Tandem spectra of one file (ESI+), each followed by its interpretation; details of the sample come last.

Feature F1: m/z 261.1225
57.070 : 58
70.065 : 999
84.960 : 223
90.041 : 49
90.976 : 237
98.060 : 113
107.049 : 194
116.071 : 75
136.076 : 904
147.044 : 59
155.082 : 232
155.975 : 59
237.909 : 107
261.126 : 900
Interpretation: [M+H]+ of C14H16N2O3. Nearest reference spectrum cyclo(tyrosyl-prolyl), O=C1NC(Cc2ccc(O)cc2)C(=O)N2CCCC12; the fit is partial, so an isomer is as likely. Belongs to Carboxylic acids and derivatives. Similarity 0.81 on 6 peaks. Eluted at 265 s.
Peaks: 70.065 C4H8N+ | 98.060 C5H8NO+ | 107.049 C7H7O+ | 136.076 C8H10NO+ | 147.044 C9H7O2+ | 155.082 C7H11N2O2+ | 261.126 precursor

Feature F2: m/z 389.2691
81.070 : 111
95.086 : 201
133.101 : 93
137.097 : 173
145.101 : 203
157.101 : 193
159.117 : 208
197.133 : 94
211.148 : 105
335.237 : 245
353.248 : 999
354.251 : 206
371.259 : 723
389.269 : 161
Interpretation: The ion is C24H37O4+. Likely class: Steroids and steroid derivatives. Confidence 1.00. Eluted at 269 s.
Peaks: 81.070 C6H9+ | 95.086 C7H11+ | 133.101 C10H13+ | 137.097 C9H13O+ | 145.101 C11H13+ | 157.101 C12H13+ | 159.117 C12H15+ | 197.133 C15H17+ | 211.148 C16H19+ | 335.237 C24H31O+ loss of 3 H2O | 353.248 C24H33O2+ loss of 2 H2O | 371.259 C24H35O3+ loss of H2O | 389.269 precursor

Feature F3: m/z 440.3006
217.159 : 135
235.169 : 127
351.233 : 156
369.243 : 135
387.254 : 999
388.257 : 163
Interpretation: Likely formula C24H38O6 ([M+NH4]+, ion C24H42NO6+). Likely class: Steroids and steroid derivatives. Confidence 0.97. Eluted at 270 s.
Candidates for C24H38O6 [M+NH4]+, with the chance of each: 10% CC(CCC(=O)O)C1CCC2C3C(O)CC4CC(O)CCC4(C)C3C(=O)C(O)C12C | 8% CC(CCC(=O)O)C1CCC2C3C(=O)C(O)C4CC(O)CCC4(C)C3CC(O)C12C | 4% Monoketocholic acid, CC(CCC(=O)O)C1CCC2C3C(O)CC4CC(O)CC(=O)C4(C)C3CC(O)C12C | 3% CC(CCC(=O)O)C1CCC2C3C(O)CC4CC(=O)C(O)CC4(C)C3CC(O)C12C | 75% other
Peaks: 217.159 C15H21O+ | 235.169 C15H23O2+ | 351.233 C24H31O2+ loss of H11NO4 | 369.243 C24H33O3+ loss of H9NO3 | 387.254 C24H35O4+ loss of 2 H2O + NH3

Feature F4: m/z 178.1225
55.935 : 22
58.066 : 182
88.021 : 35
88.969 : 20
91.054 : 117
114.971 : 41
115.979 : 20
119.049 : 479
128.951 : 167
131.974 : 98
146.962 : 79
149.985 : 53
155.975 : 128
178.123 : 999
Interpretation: The ion is C11H16NO+. Confidence 1.00. Eluted at 278 s.
Candidates for C11H16NO [M]+, with the chance of each: 28% (2-formylphenyl)methyl-trimethylazanium, C[N+](C)(C)Cc1ccccc1C=O | 17% trimethyl(phenacyl)azanium, C[N+](C)(C)CC(=O)c1ccccc1 | 11% (3-formylphenyl)methyl-trimethylazanium, C[N+](C)(C)Cc1cccc(C=O)c1 | 7% (4-formylphenyl)methyl-trimethylazanium, C[N+](C)(C)Cc1ccc(C=O)cc1 | 37% other
Peaks: 58.066 C3H8N+ | 91.054 C7H7+ loss of C4H9NO | 119.049 C8H7O+ loss of C3H9N | 178.123 precursor

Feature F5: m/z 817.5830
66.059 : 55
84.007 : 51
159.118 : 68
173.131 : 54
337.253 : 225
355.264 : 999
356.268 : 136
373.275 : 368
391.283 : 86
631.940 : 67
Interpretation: The ion is C48H81O10+. Likely class: Steroids and steroid derivatives. Confidence 1.00. Eluted at 285 s.
Candidates for C24H40O5 [2M+H]+, with the chance of each: 30% cholic acid, CC(CCC(=O)O)C1CCC2C3C(O)CC4CC(O)CCC4(C)C3CC(O)C12C | 70% other
Peaks: 159.118 C12H15+ | 337.253 C24H33O+ | 355.264 C24H35O2+ | 373.275 C24H37O3+ | 391.283 C24H39O4+

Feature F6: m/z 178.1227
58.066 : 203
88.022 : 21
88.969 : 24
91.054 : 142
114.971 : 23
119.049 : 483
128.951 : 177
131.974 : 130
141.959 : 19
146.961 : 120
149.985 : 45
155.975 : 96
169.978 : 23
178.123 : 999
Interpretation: The ion is C11H16NO+. Confidence 1.00. Eluted at 289 s.
Candidates for C11H16NO [M]+, with the chance of each: 28% (2-formylphenyl)methyl-trimethylazanium, C[N+](C)(C)Cc1ccccc1C=O | 17% trimethyl(phenacyl)azanium, C[N+](C)(C)CC(=O)c1ccccc1 | 11% (3-formylphenyl)methyl-trimethylazanium, C[N+](C)(C)Cc1cccc(C=O)c1 | 7% (4-formylphenyl)methyl-trimethylazanium, C[N+](C)(C)Cc1ccc(C=O)cc1 | 37% other
Peaks: 58.066 C3H8N+ | 91.054 C7H7+ loss of C4H9NO | 119.049 C8H7O+ loss of C3H9N | 178.123 precursor

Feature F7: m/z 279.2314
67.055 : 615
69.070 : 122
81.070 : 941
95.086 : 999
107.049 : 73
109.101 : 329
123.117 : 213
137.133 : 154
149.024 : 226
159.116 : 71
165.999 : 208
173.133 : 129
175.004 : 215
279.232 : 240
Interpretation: The ion is C18H31O2+. Likely class: Fatty Acyls. Confidence 1.00. Eluted at 291 s.
Peaks: 67.055 C5H7+ | 69.070 C5H9+ | 81.070 C6H9+ | 95.086 C7H11+ | 107.049 C7H7O+ | 109.101 C8H13+ | 123.117 C9H15+ | 137.133 C10H17+ | 279.232 precursor

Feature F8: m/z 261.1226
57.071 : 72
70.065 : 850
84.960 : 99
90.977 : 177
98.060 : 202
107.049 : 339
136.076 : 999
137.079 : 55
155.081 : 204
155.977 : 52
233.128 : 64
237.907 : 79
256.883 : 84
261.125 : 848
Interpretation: Tentative: cyclo(tyrosyl-prolyl) (C14H16N2O3, [M+H]+), O=C1NC(Cc2ccc(O)cc2)C(=O)N2CCCC12, or a close isomer. (Carboxylic acids and derivatives). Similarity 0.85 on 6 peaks. Eluted at 291 s.
Peaks: 70.065 C4H8N+ | 98.060 C5H8NO+ | 107.049 C7H7O+ | 136.076 C8H10NO+ | 155.081 C7H11N2O2+ | 233.128 C13H17N2O2+ loss of CO | 261.125 precursor

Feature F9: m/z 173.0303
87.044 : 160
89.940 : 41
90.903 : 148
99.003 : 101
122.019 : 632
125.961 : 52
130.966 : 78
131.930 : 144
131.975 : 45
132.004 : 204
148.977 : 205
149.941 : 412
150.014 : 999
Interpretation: Unassigned. Eluted at 292 s.

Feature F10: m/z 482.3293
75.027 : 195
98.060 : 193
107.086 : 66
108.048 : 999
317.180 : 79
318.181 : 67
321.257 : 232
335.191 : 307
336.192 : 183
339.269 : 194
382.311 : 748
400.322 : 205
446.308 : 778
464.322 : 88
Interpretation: Likely formula C27H47NO4S ([M+H]+, ion C27H48NO4S+). Likely class: Steroids and steroid derivatives. Confidence 0.89. Eluted at 298 s.
Candidates for C27H47NO4S [M+H]+, with the chance of each: 14% CC(CCC(=O)NCCS(C)=O)C1CCC2C3C(O)CC4CC(O)CCC4(C)C3CCC12C | 11% CC(CCC(=O)NCCS(C)=O)C1CCC2C3CCC4CC(O)CCC4(C)C3CC(O)C12C | 75% other
Peaks: 75.027 C3H7S+ | 98.060 C5H8NO+ | 107.086 C8H11+ | 108.048 C3H10NOS+ | 317.180 C16H29O4S+ | 321.257 C24H33+ | 335.191 C19H29NO2S+• | 339.269 C24H35O+ | 382.311 C26H40NO+ | 400.322 C26H42NO2+ loss of CH6O2S | 446.308 C27H44NO2S+ loss of 2 H2O

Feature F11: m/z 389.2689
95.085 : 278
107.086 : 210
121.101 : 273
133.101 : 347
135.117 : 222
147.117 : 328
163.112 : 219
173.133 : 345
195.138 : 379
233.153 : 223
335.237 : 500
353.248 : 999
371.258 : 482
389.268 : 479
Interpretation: The ion is C24H37O4+. Likely class: Steroids and steroid derivatives. Confidence 1.00. Eluted at 299 s.
Peaks: 95.085 C7H11+ | 107.086 C8H11+ | 121.101 C9H13+ | 133.101 C10H13+ | 135.117 C10H15+ | 147.117 C11H15+ | 163.112 C11H15O+ | 173.133 C13H17+ | 195.138 C12H19O2+ | 233.153 C15H21O2+ | 335.237 C24H31O+ loss of 3 H2O | 353.248 C24H33O2+ loss of 2 H2O | 371.258 C24H35O3+ loss of H2O | 389.268 precursor

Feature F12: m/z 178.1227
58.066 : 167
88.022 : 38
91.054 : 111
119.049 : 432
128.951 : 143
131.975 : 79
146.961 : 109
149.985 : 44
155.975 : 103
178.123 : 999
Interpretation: The ion is C11H16NO+. Confidence 1.00. Eluted at 300 s.
Candidates for C11H16NO [M]+, with the chance of each: 28% (2-formylphenyl)methyl-trimethylazanium, C[N+](C)(C)Cc1ccccc1C=O | 17% trimethyl(phenacyl)azanium, C[N+](C)(C)CC(=O)c1ccccc1 | 11% (3-formylphenyl)methyl-trimethylazanium, C[N+](C)(C)Cc1cccc(C=O)c1 | 7% (4-formylphenyl)methyl-trimethylazanium, C[N+](C)(C)Cc1ccc(C=O)cc1 | 37% other
Peaks: 58.066 C3H8N+ | 91.054 C7H7+ loss of C4H9NO | 119.049 C8H7O+ loss of C3H9N | 178.123 precursor

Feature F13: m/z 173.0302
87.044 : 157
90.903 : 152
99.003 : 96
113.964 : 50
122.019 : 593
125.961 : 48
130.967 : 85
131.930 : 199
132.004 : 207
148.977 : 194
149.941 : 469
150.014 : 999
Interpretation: No annotation. Eluted at 305 s.

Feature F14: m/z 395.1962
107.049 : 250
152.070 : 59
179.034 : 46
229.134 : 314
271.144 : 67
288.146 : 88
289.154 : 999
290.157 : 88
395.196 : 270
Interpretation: Likely formula C23H26N2O4 ([M+H]+, ion C23H27N2O4+). Confidence 0.98. Eluted at 306 s.
Peaks: 107.049 C7H7O+ | 152.070 C8H10NO2+ | 179.034 C9H7O4+ | 229.134 C14H17N2O+ | 271.144 C16H19N2O2+ | 289.154 C16H21N2O3+ | 395.196 precursor

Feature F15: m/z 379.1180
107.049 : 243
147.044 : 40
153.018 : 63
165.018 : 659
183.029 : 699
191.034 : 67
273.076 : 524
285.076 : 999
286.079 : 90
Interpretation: The ion is C22H19O6+. Likely class: Diarylheptanoids. Confidence 1.00. Eluted at 312 s.
Peaks: 107.049 C7H7O+ | 147.044 C9H7O2+ | 153.018 C7H5O4+ | 165.018 C8H5O4+ | 183.029 C8H7O5+ | 191.034 C10H7O4+ | 273.076 C15H13O5+ | 285.076 C16H13O5+ loss of C6H6O

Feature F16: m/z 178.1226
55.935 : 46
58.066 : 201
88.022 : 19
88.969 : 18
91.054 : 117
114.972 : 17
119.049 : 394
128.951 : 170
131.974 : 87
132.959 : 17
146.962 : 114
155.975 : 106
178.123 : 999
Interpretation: The ion is C11H16NO+. Confidence 1.00. Eluted at 312 s.
Candidates for C11H16NO [M]+, with the chance of each: 28% (2-formylphenyl)methyl-trimethylazanium, C[N+](C)(C)Cc1ccccc1C=O | 17% trimethyl(phenacyl)azanium, C[N+](C)(C)CC(=O)c1ccccc1 | 11% (3-formylphenyl)methyl-trimethylazanium, C[N+](C)(C)Cc1cccc(C=O)c1 | 7% (4-formylphenyl)methyl-trimethylazanium, C[N+](C)(C)Cc1ccc(C=O)cc1 | 37% other
Peaks: 58.066 C3H8N+ | 91.054 C7H7+ loss of C4H9NO | 119.049 C8H7O+ loss of C3H9N | 178.123 precursor

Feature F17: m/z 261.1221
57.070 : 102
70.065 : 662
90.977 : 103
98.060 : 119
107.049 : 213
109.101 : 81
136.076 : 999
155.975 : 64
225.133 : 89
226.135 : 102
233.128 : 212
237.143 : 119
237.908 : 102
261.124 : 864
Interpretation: Formula C14H16N2O3, ion [M+H]+. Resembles cyclo(tyrosyl-prolyl) (O=C1NC(Cc2ccc(O)cc2)C(=O)N2CCCC12) but not peak for peak; possibly an isomer. Compound class: Carboxylic acids and derivatives. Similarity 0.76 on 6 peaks. Eluted at 320 s.
Peaks: 70.065 C4H8N+ | 98.060 C5H8NO+ | 107.049 C7H7O+ | 136.076 C8H10NO+ | 233.128 C13H17N2O2+ loss of CO | 261.124 precursor

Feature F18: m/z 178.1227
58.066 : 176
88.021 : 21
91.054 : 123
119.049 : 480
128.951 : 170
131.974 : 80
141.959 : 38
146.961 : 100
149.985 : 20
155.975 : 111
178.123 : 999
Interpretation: The ion is C11H16NO+. Confidence 1.00. Eluted at 323 s.
Candidates for C11H16NO [M]+, with the chance of each: 28% (2-formylphenyl)methyl-trimethylazanium, C[N+](C)(C)Cc1ccccc1C=O | 17% trimethyl(phenacyl)azanium, C[N+](C)(C)CC(=O)c1ccccc1 | 11% (3-formylphenyl)methyl-trimethylazanium, C[N+](C)(C)Cc1cccc(C=O)c1 | 7% (4-formylphenyl)methyl-trimethylazanium, C[N+](C)(C)Cc1ccc(C=O)cc1 | 37% other
Peaks: 58.066 C3H8N+ | 91.054 C7H7+ loss of C4H9NO | 119.049 C8H7O+ loss of C3H9N | 178.123 precursor

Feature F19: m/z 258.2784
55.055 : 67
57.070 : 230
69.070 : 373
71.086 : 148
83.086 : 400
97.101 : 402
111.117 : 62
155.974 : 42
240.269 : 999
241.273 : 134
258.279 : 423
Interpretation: Likely formula C16H35NO ([M+H]+, ion C16H36NO+). Confidence 0.98. Eluted at 329 s.
Candidates for C16H35NO [M+H]+, with the chance of each: 22% 1-aminohexadecan-2-ol, CCCCCCCCCCCCCCC(O)CN | 3% CCCCCCCCCCCCC(O)CCCN (in silico) | 75% other
Peaks: 55.055 C4H7+ | 57.070 C4H9+ | 69.070 C5H9+ | 71.086 C5H11+ | 83.086 C6H11+ | 97.101 C7H13+ | 111.117 C8H15+ | 240.269 C16H34N+ loss of H2O | 258.279 precursor

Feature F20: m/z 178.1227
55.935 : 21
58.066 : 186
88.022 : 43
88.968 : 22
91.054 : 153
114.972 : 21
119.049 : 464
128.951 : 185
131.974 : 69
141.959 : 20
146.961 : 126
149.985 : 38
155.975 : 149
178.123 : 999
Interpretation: The ion is C11H16NO+. Confidence 1.00. Eluted at 335 s.
Candidates for C11H16NO [M]+, with the chance of each: 28% (2-formylphenyl)methyl-trimethylazanium, C[N+](C)(C)Cc1ccccc1C=O | 17% trimethyl(phenacyl)azanium, C[N+](C)(C)CC(=O)c1ccccc1 | 11% (3-formylphenyl)methyl-trimethylazanium, C[N+](C)(C)Cc1cccc(C=O)c1 | 7% (4-formylphenyl)methyl-trimethylazanium, C[N+](C)(C)Cc1ccc(C=O)cc1 | 37% other
Peaks: 58.066 C3H8N+ | 91.054 C7H7+ loss of C4H9NO | 119.049 C8H7O+ loss of C3H9N | 178.123 precursor

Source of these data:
Source: Mus musculus
Mass spectrometer: Q Exactive
Preparation in this study: Mouse feces extracts analysed by C18 reversed-phase UHPLC on a Thermo Q Exactive, positive polarity LC-MS/MS.
Genotype: wild type
Material: feces
Medium: high-fat diet
Data set: SEED - Fpr1
